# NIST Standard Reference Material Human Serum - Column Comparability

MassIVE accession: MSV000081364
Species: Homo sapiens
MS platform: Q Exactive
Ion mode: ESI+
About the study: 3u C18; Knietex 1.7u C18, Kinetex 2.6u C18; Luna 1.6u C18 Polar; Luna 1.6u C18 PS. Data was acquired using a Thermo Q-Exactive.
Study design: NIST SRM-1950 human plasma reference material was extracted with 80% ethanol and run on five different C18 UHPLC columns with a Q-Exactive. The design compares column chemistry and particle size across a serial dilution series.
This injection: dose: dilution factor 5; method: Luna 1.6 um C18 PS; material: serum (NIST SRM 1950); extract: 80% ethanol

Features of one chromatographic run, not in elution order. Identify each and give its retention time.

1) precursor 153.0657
92.0493 (I=1) <C6H6N+>
110.0599 (I=3) <C6H8NO+>
122.0236 (I=1) <C6H4NO2+>
126.0548 (I=3) <C6H8NO2+>
136.0389 (I=1) <C7H6NO2+>
153.0657 (I=100) <precursor>
Assignment: N1-Methyl-2-pyridone-5-carboxamide, Cn1cc(C(N)=O)ccc1=O; C7H8N2O2, [M+H]+. No standard was run. Likely class: Pyridines and derivatives. Retention time: 31 s.
Ranked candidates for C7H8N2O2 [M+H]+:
  N1-Methyl-2-pyridone-5-carboxamide, Cn1cc(C(N)=O)ccc1=O: 90%
  something else: 10%

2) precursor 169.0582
61.0400 (I=4)
109.0760 (I=4)
124.0369 (I=6) <C4H7NNaO2+>
124.0868 (I=6)
146.9814 (I=3)
147.0243 (I=3)
151.0477 (I=100) <C5H8N2NaO2+>
152.0318 (I=39) <C5H7NNaO3+>
169.0583 (I=13) <precursor>
Assignment: Glutamine, NC(=O)CCC(N)C(=O)O; C5H10N2O3, [M+Na]+. No standard was run. Likely class: Carboxylic acids and derivatives. Retention time: 19 s.
Ranked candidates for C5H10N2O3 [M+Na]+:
  Glutamine, NC(=O)CCC(N)C(=O)O: 92%
  something else: 8%

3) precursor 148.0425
58.9954 (I=29) <C2H3S+>
74.0061 (I=66) <C2H4NS+>
84.0444 (I=44) <C4H6NO+>
85.0107 (I=44) <C4H5S+>
86.9899 (I=30) <C3H3OS+>
102.0371 (I=38) <C4H8NS+>
120.0113 (I=77) <C3H6NO2S+>
130.0498 (I=29)
131.0160 (I=36) <C5H7O2S+>
148.0425 (I=100) <precursor>
Assignment: The ion is C5H10NO2S+. Likely class: Carboxylic acids and derivatives. Retention time: 22 s.

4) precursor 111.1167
55.0547 (I=20) <C4H7+>
56.9652 (I=6)
69.0701 (I=100) <C5H9+>
79.0179 (I=8)
83.0855 (I=4)
88.0042 (I=34)
88.0230 (I=6)
89.0018 (I=12)
97.0094 (I=28)
98.0071 (I=10)
Assignment: The ion is C8H15+. Retention time: 211 s.

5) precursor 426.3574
60.0812 (I=13) <C3H10N+>
85.0285 (I=100) <C4H5O2+>
144.1018 (I=3)
367.2835 (I=2)
426.3576 (I=46) <precursor>
Assignment: CAR 18:1, C25H47NO4, [M+H]+; acylcarnitine by its class-specific fragments. Double-bond position and branching are not determined. Retention time: 405 s.

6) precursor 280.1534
60.0813 (I=5) <C3H10N+>
84.9600 (I=5)
85.0284 (I=100) <C4H5O2+>
198.0002 (I=4)
208.8834 (I=11)
221.0811 (I=7) <C12H13O4+>
226.8941 (I=24)
237.9074 (I=11)
257.8764 (I=17)
280.1537 (I=45) <precursor>
Assignment: The ion is C15H22NO4+. Retention time: 111 s.

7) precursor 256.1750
84.9596 (I=3)
89.0597 (I=100) <C4H9O2+>
107.0701 (I=4)
133.0858 (I=61) <C6H13O3+>
151.0962 (I=5)
177.1120 (I=9) <C8H17O4+>
195.1218 (I=3)
232.9278 (I=4)
239.1487 (I=50)
240.1526 (I=4)
Assignment: C10H22O6, [M+NH4]+: pentaethylene glycol or an isomer (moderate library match). OCCOCCOCCOCCOCCO. Retention time: 89 s.

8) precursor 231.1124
144.0804 (I=5) <C10H10N+>
145.0646 (I=4) <C10H9O+>
148.0755 (I=33) <C9H10NO+>
148.0867 (I=7)
162.0904 (I=6) <C10H12NO+>
172.0758 (I=4) <C11H10NO+>
185.0958 (I=30)
189.1015 (I=28) <C11H13N2O+>
203.1175 (I=15) <C12H15N2O+>
231.1125 (I=100) <precursor>
Assignment: The ion is C13H15N2O2+. Retention time: 374 s.

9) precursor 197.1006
82.0377 (I=3)
84.9112 (I=7)
137.0685 (I=47) <C5H10N2NaO+>
138.0525 (I=58) <C5H9NNaO2+>
153.0633 (I=8)
162.0632 (I=17)
163.0479 (I=2)
179.0902 (I=100) <C6H12N4NaO+>
180.0743 (I=34) <C6H11N3NaO2+>
197.1010 (I=21) <precursor>
Assignment: Level 2: Arginine | C6H14N4O2 | [M+Na]+ | N=C(N)NCCCC(N)C(=O)O. Class: Organic acids and derivatives > Carboxylic acids and derivatives. Retention time: 16 s.

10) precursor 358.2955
60.0813 (I=8) <C3H10N+>
85.0284 (I=100) <C4H5O2+>
115.9363 (I=4)
197.1914 (I=4)
248.9000 (I=6)
266.9121 (I=6)
277.2318 (I=4)
299.2208 (I=13) <C17H31O4+>
307.3028 (I=5)
358.2939 (I=51) <precursor>
Assignment: Fragments are those of a acylcarnitine. Mass fits CAR 13:0, C20H39NO4, as [M+H]+. The spectrum gives chain length, not branching or attachment site. Retention time: 352 s.

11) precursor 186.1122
88.0215 (I=3)
114.0298 (I=3)
126.0911 (I=10) <C7H12NO+>
128.0705 (I=38) <C6H10NO2+>
138.0547 (I=3) <C7H8NO2+>
140.1065 (I=3) <C8H14NO+>
142.0247 (I=10)
168.1019 (I=14) <C9H14NO2+>
169.0348 (I=4)
186.1124 (I=100) <precursor>
Assignment: The ion is C9H16NO3+. Retention time: 22 s.

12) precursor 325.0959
92.0496 (I=10) <C6H6N+>
108.0442 (I=29) <C6H6NO+>
142.0610 (I=47) <C5H8N3O2+>
156.0115 (I=100) <C6H6NO2S+>
170.0923 (I=31) <C7H12N3O2+>
233.8995 (I=7)
261.8947 (I=9)
265.0146 (I=6)
297.0651 (I=21) <C11H13N4O4S+>
325.0965 (I=99) <precursor>
Assignment: C13H17N4O4S+; most likely C13H16N4O4S as [M+H]+. No structure assigned. Likely class: Benzene and substituted derivatives. Retention time: 330 s.
Ranked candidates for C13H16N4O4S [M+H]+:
  CCOc1nc(NS(=O)(=O)c2ccc(N)cc2)cc(OC)n1 (in silico): 9%
  CCOc1cc(NS(=O)(=O)c2ccc(N)cc2)nc(OC)n1 (in silico): 5%
  CCOc1cc(OC)nc(NS(=O)(=O)c2ccc(N)cc2)n1 (in silico): 3%
  something else: 83%

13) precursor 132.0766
68.0497 (I=8)
70.0654 (I=5)
74.0239 (I=8)
85.0477 (I=3)
85.0841 (I=7)
86.0600 (I=29)
87.0553 (I=8) <C3H7N2O+>
90.0549 (I=100) <C3H8NO2+>
114.0661 (I=3) <C4H8N3O+>
132.0768 (I=61) <precursor>
Assignment: Level 3: C4H9N3O2 | [M+H]+ | Creatine or isomer | NC(=N)N(C)CC(=O)O. (Carboxylic acids and derivatives). Retention time: 19 s.

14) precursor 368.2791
60.0811 (I=14) <C3H10N+>
81.0700 (I=3)
85.0284 (I=100) <C4H5O2+>
95.0854 (I=3)
109.1010 (I=3)
123.1165 (I=5) <C9H15+>
133.1008 (I=3)
189.1642 (I=5) <C14H21+>
278.8177 (I=4)
368.2791 (I=48) <precursor>
Assignment: The ion is C21H38NO4+. Likely class: Fatty Acyls. Retention time: 343 s.

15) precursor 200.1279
74.0966 (I=6) <C4H12N+>
95.0491 (I=2) <C6H7O+>
100.0755 (I=3) <C5H10NO+>
113.0597 (I=1) <C6H9O2+>
128.9505 (I=4)
135.9452 (I=2)
140.1069 (I=16) <C8H14NO+>
146.9610 (I=3)
182.1176 (I=18) <C10H16NO2+>
200.1279 (I=100) <precursor>
Assignment: The ion is C10H18NO3+. Retention time: 22 s.

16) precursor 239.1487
55.9349 (I=4)
84.9596 (I=5)
89.0597 (I=100) <C4H9O2+>
133.0859 (I=39) <C6H13O3+>
136.9048 (I=4)
209.8576 (I=3)
215.9202 (I=12)
216.9164 (I=5)
234.9603 (I=3)
239.1487 (I=4) <precursor>
Assignment: The ion is C10H23O6+. Likely class: Organooxygen compounds. Possibly formed in the source. Retention time: 86 s.

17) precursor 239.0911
89.0598 (I=7) <C4H9O2+>
133.0861 (I=3)
165.0548 (I=6) <C9H9O3+>
179.0702 (I=96) <C10H11O3+>
180.0734 (I=3)
193.0858 (I=100) <C11H13O3+>
194.0895 (I=8)
210.9222 (I=2)
221.0811 (I=13) <C12H13O4+>
239.0909 (I=36) <precursor>
Assignment: C12H15O5+; most likely C12H14O5 as [M+H]+. No structure assigned. Retention time: 262 s.
Ranked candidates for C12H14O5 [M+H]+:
  3-carboxy-4-methyl-5-propylene-2-furanpropanoic acid, CC=Cc1oc(CCC(=O)O)c(C(=O)O)c1C: 35%
  3,4-dimethyl-5-carboxyethyl-2-furanacrylic acid, Cc1c(C=CC(=O)O)oc(CCC(=O)O)c1C: 14%
  CC1=CC(=O)C(CC(=O)O)(CC(=O)O)C(C)=C1: 4%
  CC1=CC=C(C)C(CC(=O)O)(CC(=O)O)C1=O: 3%
  something else: 44%

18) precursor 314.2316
60.0812 (I=10) <C3H10N+>
69.0700 (I=3)
85.0284 (I=100) <C4H5O2+>
135.1167 (I=3) <C10H15+>
144.1020 (I=2)
153.1272 (I=4) <C10H17O+>
224.9209 (I=2)
255.1586 (I=8) <C14H23O4+>
268.9117 (I=3)
314.2316 (I=41) <precursor>
Assignment: C17H32NO4, seen as [M]+: CAR 10:1. (acylcarnitine). Retention time: 296 s.

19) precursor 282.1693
145.1012 (I=18) <C11H13+>
173.0961 (I=36) <C12H13O+>
191.1064 (I=36) <C12H15O2+>
208.8830 (I=10)
219.1019 (I=39) <C13H15O3+>
219.1373 (I=25) <C14H19O2+>
231.8992 (I=30)
236.8789 (I=16)
247.1325 (I=100) <C15H19O3+>
259.8961 (I=15)
Assignment: C15H24NO4+; most likely C15H20O4 as [M+NH4]+. No structure assigned. Retention time: 383 s.
Ranked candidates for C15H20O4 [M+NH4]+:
  2-[4-(3-ethoxy-2-methyl-3-oxopropyl)phenyl]propanoic acid, CCOC(=O)C(C)Cc1ccc(C(C)C(=O)O)cc1: 23%
  something else: 77%
